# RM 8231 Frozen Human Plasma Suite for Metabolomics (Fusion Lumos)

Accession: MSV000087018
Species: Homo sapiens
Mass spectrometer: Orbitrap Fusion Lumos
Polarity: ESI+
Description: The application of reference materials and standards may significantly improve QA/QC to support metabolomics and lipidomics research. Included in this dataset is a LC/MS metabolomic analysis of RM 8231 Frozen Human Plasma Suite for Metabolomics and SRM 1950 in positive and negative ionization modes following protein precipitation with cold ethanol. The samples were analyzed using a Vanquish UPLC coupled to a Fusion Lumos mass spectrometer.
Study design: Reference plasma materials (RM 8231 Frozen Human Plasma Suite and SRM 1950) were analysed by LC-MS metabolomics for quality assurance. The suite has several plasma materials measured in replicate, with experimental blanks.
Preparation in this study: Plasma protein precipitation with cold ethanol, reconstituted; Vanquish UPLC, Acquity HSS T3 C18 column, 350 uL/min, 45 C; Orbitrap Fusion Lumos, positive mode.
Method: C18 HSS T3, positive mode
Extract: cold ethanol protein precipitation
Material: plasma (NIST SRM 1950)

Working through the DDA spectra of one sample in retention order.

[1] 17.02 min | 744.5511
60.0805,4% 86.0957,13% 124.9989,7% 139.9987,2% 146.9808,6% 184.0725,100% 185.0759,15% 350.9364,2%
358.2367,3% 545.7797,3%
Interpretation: Likely formula C41H78NO8P ([M+H]+, ion C41H79NO8P+). Likely class: Glycerophospholipids. (p = 0.95).
Assigned peaks: m/z 184.0725 C5H15NO4P+; m/z 124.9989 C2H6O4P+; m/z 86.0957 C5H12N+

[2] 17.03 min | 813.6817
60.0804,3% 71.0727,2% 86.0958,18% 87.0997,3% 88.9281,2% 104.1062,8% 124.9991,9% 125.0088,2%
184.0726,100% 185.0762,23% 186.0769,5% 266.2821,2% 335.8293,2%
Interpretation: Fragments are those of a sphingomyelin. Mass fits SM 42:2;O2, C47H93N2O6P, as [M+H]+.
Assigned peaks: m/z 184.0726 C5H15NO4P+; m/z 124.9991 C2H6O4P+; m/z 104.1062 C5H14NO+; m/z 86.0958 C5H12N+

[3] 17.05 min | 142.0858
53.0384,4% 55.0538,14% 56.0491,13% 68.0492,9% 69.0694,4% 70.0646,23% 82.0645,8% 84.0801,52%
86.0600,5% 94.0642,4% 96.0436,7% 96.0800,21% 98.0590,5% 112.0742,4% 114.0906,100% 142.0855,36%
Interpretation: The ion is C7H12NO2+. (p = 1.00).
Assigned peaks: m/z 142.0855 C7H12NO2+ (precursor); m/z 114.0906 C6H12NO+ (CO lost); m/z 112.0742 C6H10NO+ (CH2O lost); m/z 98.0590 C5H8NO+ (C2H4O lost); m/z 96.0800 C6H10N+ (CH2O2 lost); m/z 96.0436 C5H6NO+ (C2H6O lost); m/z 94.0642 C6H8N+ (CH4O2 lost); m/z 86.0600 C4H8NO+ (C3H4O lost); m/z 84.0801 C5H10N+ (C2H2O2 lost); m/z 82.0645 C5H8N+ (C2H4O2 lost); m/z 70.0646 C4H8N+ (C3H4O2 lost); m/z 68.0492 C4H6N+ (C3H6O2 lost); m/z 56.0491 C3H6N+ (C4H6O2 lost); m/z 55.0538 C4H7+ (C3H5NO2 lost); m/z 53.0384 C4H5+ (C3H7NO2 lost)

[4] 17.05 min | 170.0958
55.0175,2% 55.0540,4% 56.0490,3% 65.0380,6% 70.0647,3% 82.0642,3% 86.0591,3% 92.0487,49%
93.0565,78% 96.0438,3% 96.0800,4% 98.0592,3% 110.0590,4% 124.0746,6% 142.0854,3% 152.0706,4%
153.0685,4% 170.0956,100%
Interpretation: The ion is C12H12N+. Likely class: Benzene and substituted derivatives. (p = 1.00).
Assigned peaks: m/z 170.0956 C12H12N+ (precursor); m/z 153.0685 C12H9+ (NH3 lost); m/z 93.0565 C6H7N+•; m/z 92.0487 C6H6N+ (C6H6 lost); m/z 70.0647 C4H8N+ (C8H4 lost); m/z 65.0380 C5H5+ (C7H7N lost); m/z 56.0490 C3H6N+ (C9H6 lost); m/z 55.0540 C4H7+ (C8H5N lost)

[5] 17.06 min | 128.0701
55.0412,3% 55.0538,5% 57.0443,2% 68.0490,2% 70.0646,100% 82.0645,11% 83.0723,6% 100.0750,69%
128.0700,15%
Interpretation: The ion is C6H10NO2+. (p = 0.99).
Assigned peaks: m/z 128.0700 C6H10NO2+ (precursor); m/z 100.0750 C5H10NO+ (CO lost); m/z 82.0645 C5H8N+ (CH2O2 lost); m/z 70.0646 C4H8N+ (C2H2O2 lost); m/z 55.0538 C4H7+ (C2H3NO2 lost)
Ranked candidates for C6H9NO2 [M+H]+: 21% 5,6,7,7a-tetrahydro-3H-pyrrolo[1,2-c][1,3]oxazol-1-one, O=C1OCN2CCCC12; 79% none of these

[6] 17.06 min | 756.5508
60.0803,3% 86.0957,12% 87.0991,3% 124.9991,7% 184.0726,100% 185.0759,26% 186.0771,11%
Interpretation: phosphatidylcholine; PC 34:3; C42H78NO8P; [M+H]+. Sum composition; the individual chains are not resolved.
Assigned peaks: m/z 184.0726 C5H15NO4P+; m/z 124.9991 C2H6O4P+; m/z 86.0957 C5H12N+

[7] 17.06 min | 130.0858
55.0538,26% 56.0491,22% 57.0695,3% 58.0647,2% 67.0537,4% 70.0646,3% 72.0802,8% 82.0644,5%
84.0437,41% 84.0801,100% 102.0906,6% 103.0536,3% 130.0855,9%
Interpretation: The ion is C6H12NO2+. (p = 1.00).
Assigned peaks: m/z 130.0855 C6H12NO2+ (precursor); m/z 102.0906 C5H12NO+ (CO lost); m/z 84.0801 C5H10N+ (CH2O2 lost); m/z 84.0437 C4H6NO+ (C2H6O lost); m/z 82.0644 C5H8N+ (CH4O2 lost); m/z 72.0802 C4H10N+ (C2H2O2 lost); m/z 56.0491 C3H6N+ (C3H6O2 lost); m/z 55.0538 C4H7+ (C2H5NO2 lost)

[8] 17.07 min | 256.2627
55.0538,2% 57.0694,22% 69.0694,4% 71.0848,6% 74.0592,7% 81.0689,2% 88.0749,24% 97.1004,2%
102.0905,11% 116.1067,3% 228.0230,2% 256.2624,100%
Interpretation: Palmitamide, C16H33NO, [M+H]+, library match (level 2). SMILES CCCCCCCCCCCCCCCC(N)=O Chain, branch and double-bond positions are not determined. Belongs to Fatty Acyls.
Assigned peaks: m/z 256.2624 C16H34NO+ (precursor); m/z 116.1067 C6H14NO+ (C10H20 lost); m/z 102.0905 C5H12NO+ (C11H22 lost); m/z 97.1004 C7H13+ (C9H21NO lost); m/z 88.0749 C4H10NO+ (C12H24 lost); m/z 81.0689 C6H9+ (C10H25NO lost); m/z 74.0592 C3H8NO+ (C13H26 lost); m/z 71.0848 C5H11+ (C11H23NO lost); m/z 69.0694 C5H9+ (C11H25NO lost); m/z 57.0694 C4H9+ (C12H25NO lost); m/z 55.0538 C4H7+

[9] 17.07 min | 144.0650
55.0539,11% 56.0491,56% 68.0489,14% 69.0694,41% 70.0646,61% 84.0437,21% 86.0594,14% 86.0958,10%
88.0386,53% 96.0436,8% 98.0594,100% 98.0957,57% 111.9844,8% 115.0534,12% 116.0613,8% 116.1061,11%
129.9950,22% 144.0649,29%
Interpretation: The ion is C6H10NO3+. (p = 0.98).
Assigned peaks: m/z 144.0649 C6H10NO3+ (precursor); m/z 98.0594 C5H8NO+ (CH2O2 lost); m/z 96.0436 C5H6NO+ (CH4O2 lost); m/z 88.0386 C3H6NO2+ (C3H4O lost); m/z 86.0594 C4H8NO+ (C2H2O2 lost); m/z 84.0437 C4H6NO+ (C2H4O2 lost); m/z 70.0646 C4H8N+ (C2H2O3 lost); m/z 69.0694 C5H9+ (CHNO3 lost); m/z 68.0489 C4H6N+ (C2H4O3 lost); m/z 56.0491 C3H6N+ (C3H4O3 lost); m/z 55.0539 C4H7+ (C2H3NO3 lost)

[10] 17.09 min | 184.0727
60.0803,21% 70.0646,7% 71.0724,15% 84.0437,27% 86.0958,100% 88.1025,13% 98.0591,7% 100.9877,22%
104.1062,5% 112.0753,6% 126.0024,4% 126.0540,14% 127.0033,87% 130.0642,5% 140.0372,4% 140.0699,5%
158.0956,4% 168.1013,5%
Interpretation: The ion is C5H15NO4P+. Likely class: Organonitrogen compounds. Possibly formed in the source. (p = 1.00).
Assigned peaks: m/z 104.1062 C5H14NO+ (HPO3 lost); m/z 98.0591 C5H8NO+ (H7O3P lost); m/z 86.0958 C5H12N+ (H3PO4 lost); m/z 84.0437 C4H6NO+ (CH9O3P lost); m/z 70.0646 C4H8N+ (CH7O4P lost); m/z 60.0803 C3H10N+ (C2H5O4P lost)

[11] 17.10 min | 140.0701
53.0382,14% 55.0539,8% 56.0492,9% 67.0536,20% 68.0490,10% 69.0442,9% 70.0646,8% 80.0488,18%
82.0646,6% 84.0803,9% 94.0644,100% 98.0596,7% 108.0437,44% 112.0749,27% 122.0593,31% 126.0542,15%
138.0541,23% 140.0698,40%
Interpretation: The ion is C7H10NO2+. (p = 1.00).
Assigned peaks: m/z 140.0698 C7H10NO2+ (precursor); m/z 126.0542 C6H8NO2+ (CH2 lost); m/z 122.0593 C7H8NO+ (H2O lost); m/z 112.0749 C6H10NO+ (CO lost); m/z 108.0437 C6H6NO+ (CH4O lost); m/z 98.0596 C5H8NO+ (C2H2O lost); m/z 94.0644 C6H8N+ (CH2O2 lost); m/z 84.0803 C5H10N+ (C2O2 lost); m/z 82.0646 C5H8N+ (C2H2O2 lost); m/z 80.0488 C5H6N+ (C2H4O2 lost); m/z 70.0646 C4H8N+ (C3H2O2 lost); m/z 68.0490 C4H6N+ (C3H4O2 lost); m/z 67.0536 C5H7+ (C2H3NO2 lost); m/z 56.0492 C3H6N+ (C4H4O2 lost); m/z 55.0539 C4H7+ (C3H3NO2 lost); m/z 53.0382 C4H5+ (C3H5NO2 lost)
Ranked candidates: 7% deferiprone, Cc1c(O)c(=O)ccn1C as [M+H]+; 6% 5-(hydroxymethyl)-1-methylpyrrole-2-carbaldehyde, Cn1c(C=O)ccc1CO as [M+H]+; 3% 1,4-dimethylpyridin-1-ium-2,3-diol, Cc1cc[n+](C)c(O)c1O as [M+H]+; 84% none of these

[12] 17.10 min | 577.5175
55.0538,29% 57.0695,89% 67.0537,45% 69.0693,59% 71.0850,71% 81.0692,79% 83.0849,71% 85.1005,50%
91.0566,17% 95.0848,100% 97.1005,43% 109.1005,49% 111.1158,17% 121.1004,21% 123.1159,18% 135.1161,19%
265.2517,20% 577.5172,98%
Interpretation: The ion is C37H69O4+. Likely class: Glycerolipids. (p = 1.00).
Assigned peaks: m/z 577.5172 C37H69O4+ (precursor); m/z 265.2517 C18H33O+; m/z 135.1161 C10H15+; m/z 123.1159 C9H15+; m/z 121.1004 C9H13+; m/z 111.1158 C8H15+; m/z 109.1005 C8H13+; m/z 97.1005 C7H13+; m/z 95.0848 C7H11+; m/z 85.1005 C6H13+; m/z 83.0849 C6H11+; m/z 81.0692 C6H9+; m/z 71.0850 C5H11+; m/z 69.0693 C5H9+; m/z 67.0537 C5H7+; m/z 57.0695 C4H9+; m/z 55.0538 C4H7+

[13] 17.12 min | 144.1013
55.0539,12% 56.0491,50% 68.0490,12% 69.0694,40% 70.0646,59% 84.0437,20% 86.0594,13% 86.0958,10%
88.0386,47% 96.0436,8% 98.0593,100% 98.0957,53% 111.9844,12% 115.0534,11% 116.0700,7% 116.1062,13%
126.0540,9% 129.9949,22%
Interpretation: The ion is C7H14NO2+. Possibly formed in the source. (p = 0.99).
Assigned peaks: m/z 116.1062 C6H14NO+ (CO lost); m/z 116.0700 C5H10NO2+ (C2H4 lost); m/z 98.0957 C6H12N+ (CH2O2 lost); m/z 98.0593 C5H8NO+ (C2H6O lost); m/z 96.0436 C5H6NO+ (C2H8O lost); m/z 88.0386 C3H6NO2+ (C4H8 lost); m/z 86.0958 C5H12N+ (C2H2O2 lost); m/z 86.0594 C4H8NO+ (C3H6O lost); m/z 84.0437 C4H6NO+ (C3H8O lost); m/z 70.0646 C4H8N+ (C3H6O2 lost); m/z 69.0694 C5H9+ (C2H5NO2 lost); m/z 68.0490 C4H6N+ (C3H8O2 lost); m/z 56.0491 C3H6N+ (C4H8O2 lost); m/z 55.0539 C4H7+ (C3H7NO2 lost)

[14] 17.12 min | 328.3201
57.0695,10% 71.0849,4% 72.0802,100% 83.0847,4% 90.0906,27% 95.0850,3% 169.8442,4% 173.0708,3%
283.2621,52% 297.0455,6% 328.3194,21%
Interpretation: Likely formula C20H41NO2 ([M+H]+, ion C20H42NO2+). Likely class: Fatty Acyls. (p = 0.96).
Assigned peaks: m/z 328.3194 C20H42NO2+ (precursor); m/z 283.2621 C18H35O2+ (C2H7N lost); m/z 90.0906 C4H12NO+; m/z 83.0847 C6H11+; m/z 72.0802 C4H10N+; m/z 57.0695 C4H9+
Ranked candidates for C20H41NO2 [M+H]+: 16% 2-(dimethylamino)ethyl hexadecanoate, CCCCCCCCCCCCCCCC(=O)OCCN(C)C; 9% 1-(dimethylamino)ethyl hexadecanoate, CCCCCCCCCCCCCCCC(=O)OC(C)N(C)C; 75% none of these

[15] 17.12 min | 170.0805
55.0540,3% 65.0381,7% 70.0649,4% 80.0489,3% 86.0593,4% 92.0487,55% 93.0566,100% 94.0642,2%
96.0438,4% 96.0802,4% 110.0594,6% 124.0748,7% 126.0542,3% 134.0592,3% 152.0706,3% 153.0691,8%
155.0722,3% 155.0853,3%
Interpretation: Likely formula C8H11NO3 ([M+H]+, ion C8H12NO3+). (p = 0.71).
Assigned peaks: m/z 124.0748 C7H10NO+ (CH2O2 lost); m/z 110.0594 C6H8NO+ (C2H4O2 lost); m/z 96.0802 C6H10N+ (C2H2O3 lost); m/z 93.0566 C6H7N+•; m/z 92.0487 C6H6N+ (C2H6O3 lost); m/z 70.0649 C4H8N+ (C4H4O3 lost); m/z 65.0381 C5H5+ (C3H7NO3 lost)
Ranked candidates for C8H11NO3 [M+H]+: 9% pyridoxine, Cc1ncc(CO)c(CO)c1O; 6% 2-hydroxy-1-[1-(2-hydroxyethyl)pyrrol-2-yl]ethanone, O=C(CO)c1cccn1CCO; 4% 7-(hydroxymethyl)-2,3-dihydro-1H-pyrrolizine-1,2-diol, OCc1ccn2c1C(O)C(O)C2; 81% none of these

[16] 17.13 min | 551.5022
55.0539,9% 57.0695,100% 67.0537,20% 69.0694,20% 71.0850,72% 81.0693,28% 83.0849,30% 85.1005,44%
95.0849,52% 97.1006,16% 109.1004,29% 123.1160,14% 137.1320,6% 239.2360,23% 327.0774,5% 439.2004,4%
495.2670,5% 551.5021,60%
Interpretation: The ion is C35H67O4+. Likely class: Glycerolipids. (p = 1.00).
Assigned peaks: m/z 551.5021 C35H67O4+ (precursor); m/z 239.2360 C16H31O+; m/z 137.1320 C10H17+; m/z 123.1160 C9H15+; m/z 109.1004 C8H13+; m/z 97.1006 C7H13+; m/z 95.0849 C7H11+; m/z 85.1005 C6H13+; m/z 83.0849 C6H11+; m/z 81.0693 C6H9+; m/z 71.0850 C5H11+; m/z 69.0694 C5H9+; m/z 67.0537 C5H7+; m/z 57.0695 C4H9+; m/z 55.0539 C4H7+

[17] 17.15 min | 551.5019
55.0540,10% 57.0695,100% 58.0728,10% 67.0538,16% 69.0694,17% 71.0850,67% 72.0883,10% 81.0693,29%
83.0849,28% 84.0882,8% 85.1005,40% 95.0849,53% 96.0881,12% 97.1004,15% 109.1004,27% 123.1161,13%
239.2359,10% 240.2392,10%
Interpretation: The ion is C35H67O4+. Likely class: Glycerolipids. (p = 1.00).
Assigned peaks: m/z 239.2359 C16H31O+; m/z 123.1161 C9H15+; m/z 109.1004 C8H13+; m/z 97.1004 C7H13+; m/z 95.0849 C7H11+; m/z 85.1005 C6H13+; m/z 83.0849 C6H11+; m/z 81.0693 C6H9+; m/z 71.0850 C5H11+; m/z 69.0694 C5H9+; m/z 67.0538 C5H7+; m/z 57.0695 C4H9+; m/z 55.0540 C4H7+

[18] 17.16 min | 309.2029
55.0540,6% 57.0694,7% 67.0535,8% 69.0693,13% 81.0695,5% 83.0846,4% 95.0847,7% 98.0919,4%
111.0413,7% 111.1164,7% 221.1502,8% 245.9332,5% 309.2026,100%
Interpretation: Likely formula C16H30O4 ([M+Na]+, ion C16H30NaO4+). (p = 0.94).
Assigned peaks: m/z 309.2026 C16H30NaO4+ (precursor); m/z 221.1502 C12H22NaO2+ (C4H8O2 lost); m/z 111.1164 C8H15+ (C8H15NaO4 lost); m/z 111.0413 C4H8NaO2+ (C12H22O2 lost); m/z 95.0847 C7H11+; m/z 83.0846 C6H11+; m/z 81.0695 C6H9+; m/z 69.0693 C5H9+; m/z 67.0535 C5H7+; m/z 57.0694 C4H9+; m/z 55.0540 C4H7+

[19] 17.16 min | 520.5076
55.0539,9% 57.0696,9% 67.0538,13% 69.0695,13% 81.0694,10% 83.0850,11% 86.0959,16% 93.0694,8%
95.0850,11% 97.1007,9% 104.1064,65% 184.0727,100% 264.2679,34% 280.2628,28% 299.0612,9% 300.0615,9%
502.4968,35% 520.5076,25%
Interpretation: ceramide; Cer 18:1;O2/16:0; C34H67NO3; [M+H-H2O]+.
Assigned peaks: m/z 520.5076 C34H66NO2+ (precursor); m/z 97.1007 C7H13+; m/z 95.0850 C7H11+; m/z 93.0694 C7H9+; m/z 83.0850 C6H11+; m/z 81.0694 C6H9+; m/z 69.0695 C5H9+; m/z 67.0538 C5H7+; m/z 57.0696 C4H9+; m/z 55.0539 C4H7+

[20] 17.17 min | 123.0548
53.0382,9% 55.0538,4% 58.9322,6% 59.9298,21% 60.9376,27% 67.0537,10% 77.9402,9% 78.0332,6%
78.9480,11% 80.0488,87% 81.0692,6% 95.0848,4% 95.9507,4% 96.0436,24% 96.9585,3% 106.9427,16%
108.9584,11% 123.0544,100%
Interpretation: Nicotinamide, NC(=O)c1cccnc1; C6H6N2O, [M+H]+. No standard was run. Likely class: Pyridines and derivatives. (p = 0.96).
Assigned peaks: m/z 123.0544 C6H7N2O+ (precursor); m/z 96.0436 C5H6NO+ (HCN lost); m/z 80.0488 C5H6N+ (HNCO lost); m/z 78.0332 C5H4N+ (CH3NO lost); m/z 67.0537 C5H7+ (CN2O lost); m/z 55.0538 C4H7+ (C2N2O lost); m/z 53.0382 C4H5+ (C2H2N2O lost)
Ranked candidates for C6H6N2O [M+H]+: 96% Nicotinamide, NC(=O)c1cccnc1; 4% none of these

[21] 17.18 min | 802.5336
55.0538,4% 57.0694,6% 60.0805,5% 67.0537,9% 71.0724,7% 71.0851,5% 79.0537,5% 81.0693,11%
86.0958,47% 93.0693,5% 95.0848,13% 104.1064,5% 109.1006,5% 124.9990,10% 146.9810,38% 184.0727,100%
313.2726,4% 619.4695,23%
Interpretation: The ion is C44H78NNaO8P+. Likely class: Glycerophospholipids. (p = 0.97).
Assigned peaks: m/z 619.4695 C41H63O4+ (C3H15NNaO4P lost); m/z 313.2726 C19H37O3+; m/z 146.9810 C2H5NaO4P+; m/z 109.1006 C8H13+; m/z 104.1064 C5H14NO+; m/z 95.0848 C7H11+; m/z 93.0693 C7H9+; m/z 86.0958 C5H12N+; m/z 81.0693 C6H9+; m/z 79.0537 C6H7+; m/z 71.0851 C5H11+; m/z 67.0537 C5H7+; m/z 60.0805 C3H10N+; m/z 57.0694 C4H9+; m/z 55.0538 C4H7+

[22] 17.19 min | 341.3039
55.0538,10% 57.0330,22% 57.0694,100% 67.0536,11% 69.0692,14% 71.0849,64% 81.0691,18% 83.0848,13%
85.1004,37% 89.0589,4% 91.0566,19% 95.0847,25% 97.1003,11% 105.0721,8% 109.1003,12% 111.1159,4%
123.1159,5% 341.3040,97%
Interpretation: The ion is C21H41O3+. Likely class: Glycerolipids. (p = 1.00).
Assigned peaks: m/z 341.3040 C21H41O3+ (precursor); m/z 123.1159 C9H15+; m/z 111.1159 C8H15+; m/z 109.1003 C8H13+; m/z 97.1003 C7H13+; m/z 95.0847 C7H11+; m/z 85.1004 C6H13+; m/z 83.0848 C6H11+; m/z 81.0691 C6H9+; m/z 71.0849 C5H11+; m/z 69.0692 C5H9+; m/z 67.0536 C5H7+; m/z 57.0694 C4H9+; m/z 57.0330 C3H5O+; m/z 55.0538 C4H7+

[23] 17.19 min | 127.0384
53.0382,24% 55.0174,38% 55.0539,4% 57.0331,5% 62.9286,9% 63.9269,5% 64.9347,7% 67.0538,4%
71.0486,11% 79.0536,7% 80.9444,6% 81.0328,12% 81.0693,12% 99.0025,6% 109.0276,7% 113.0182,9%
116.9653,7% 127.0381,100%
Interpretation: The ion is C6H7O3+. (p = 0.99).
Assigned peaks: m/z 127.0381 C6H7O3+ (precursor); m/z 109.0276 C6H5O2+ (H2O lost); m/z 81.0328 C5H5O+ (CH2O2 lost); m/z 71.0486 C4H7O+ (C2O2 lost); m/z 57.0331 C3H5O+ (C3H2O2 lost); m/z 55.0539 C4H7+ (C2O3 lost); m/z 55.0174 C3H3O+ (C3H4O2 lost); m/z 53.0382 C4H5+ (C2H2O3 lost)

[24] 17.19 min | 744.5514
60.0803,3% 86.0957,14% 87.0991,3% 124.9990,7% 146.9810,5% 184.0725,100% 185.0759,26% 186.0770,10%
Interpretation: Likely formula C41H78NO8P ([M+H]+, ion C41H79NO8P+). Likely class: Glycerophospholipids. (p = 0.95).
Assigned peaks: m/z 184.0725 C5H15NO4P+; m/z 124.9990 C2H6O4P+; m/z 86.0957 C5H12N+

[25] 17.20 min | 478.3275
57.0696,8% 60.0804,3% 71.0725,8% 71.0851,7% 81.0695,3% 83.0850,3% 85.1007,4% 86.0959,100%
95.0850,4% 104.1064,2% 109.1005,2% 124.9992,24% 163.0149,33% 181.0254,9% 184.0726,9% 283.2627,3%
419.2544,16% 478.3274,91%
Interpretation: [M+H-H2O]+ of LPC 16:0, C24H50NO7P. (p = 0.95).
Assigned peaks: m/z 478.3274 C24H49NO6P+ (precursor); m/z 419.2544 C21H40O6P+ (C3H9N lost); m/z 184.0726 C5H15NO4P+; m/z 181.0254 C5H10O5P+; m/z 163.0149 C5H8O4P+; m/z 124.9992 C2H6O4P+; m/z 95.0850 C7H11+; m/z 86.0959 C5H12N+; m/z 85.1007 C6H13+; m/z 71.0851 C5H11+; m/z 57.0696 C4H9+

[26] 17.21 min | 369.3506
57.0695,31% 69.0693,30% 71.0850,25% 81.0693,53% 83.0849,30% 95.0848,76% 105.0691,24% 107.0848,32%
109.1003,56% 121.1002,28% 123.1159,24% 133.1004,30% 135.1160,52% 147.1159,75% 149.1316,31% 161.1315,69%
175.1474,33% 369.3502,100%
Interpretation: The ion is C27H45+. Likely class: Steroids and steroid derivatives. (p = 1.00).
Assigned peaks: m/z 369.3502 C27H45+ (precursor); m/z 175.1474 C13H19+ (C14H26 lost); m/z 161.1315 C12H17+; m/z 149.1316 C11H17+; m/z 147.1159 C11H15+; m/z 135.1160 C10H15+; m/z 133.1004 C10H13+; m/z 123.1159 C9H15+; m/z 121.1002 C9H13+; m/z 109.1003 C8H13+; m/z 107.0848 C8H11+; m/z 105.0691 C8H9+; m/z 95.0848 C7H11+; m/z 83.0849 C6H11+; m/z 81.0693 C6H9+; m/z 71.0850 C5H11+; m/z 69.0693 C5H9+; m/z 57.0695 C4H9+

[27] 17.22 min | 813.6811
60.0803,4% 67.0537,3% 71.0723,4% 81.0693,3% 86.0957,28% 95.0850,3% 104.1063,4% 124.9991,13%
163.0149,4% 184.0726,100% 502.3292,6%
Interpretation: Lipid: SM 42:2;O2 (C47H93N2O6P, [M+H]+).
Assigned peaks: m/z 184.0726 C5H15NO4P+; m/z 124.9991 C2H6O4P+; m/z 104.1063 C5H14NO+; m/z 86.0957 C5H12N+

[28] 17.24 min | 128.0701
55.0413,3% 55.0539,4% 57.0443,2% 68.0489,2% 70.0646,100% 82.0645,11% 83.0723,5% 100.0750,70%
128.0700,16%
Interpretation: The ion is C6H10NO2+. (p = 0.99).
Assigned peaks: m/z 128.0700 C6H10NO2+ (precursor); m/z 100.0750 C5H10NO+ (CO lost); m/z 82.0645 C5H8N+ (CH2O2 lost); m/z 70.0646 C4H8N+ (C2H2O2 lost); m/z 55.0539 C4H7+ (C2H3NO2 lost)
Ranked candidates for C6H9NO2 [M+H]+: 21% 5,6,7,7a-tetrahydro-3H-pyrrolo[1,2-c][1,3]oxazol-1-one, O=C1OCN2CCCC12; 79% none of these

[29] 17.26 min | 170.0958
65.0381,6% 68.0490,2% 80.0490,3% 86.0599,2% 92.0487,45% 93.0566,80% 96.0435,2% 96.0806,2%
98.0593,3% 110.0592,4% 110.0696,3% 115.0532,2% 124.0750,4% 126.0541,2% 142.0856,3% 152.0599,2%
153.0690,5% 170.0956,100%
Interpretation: The ion is C12H12N+. Likely class: Benzene and substituted derivatives. (p = 1.00).
Assigned peaks: m/z 170.0956 C12H12N+ (precursor); m/z 153.0690 C12H9+ (NH3 lost); m/z 93.0566 C6H7N+•; m/z 92.0487 C6H6N+ (C6H6 lost); m/z 65.0381 C5H5+ (C7H7N lost)
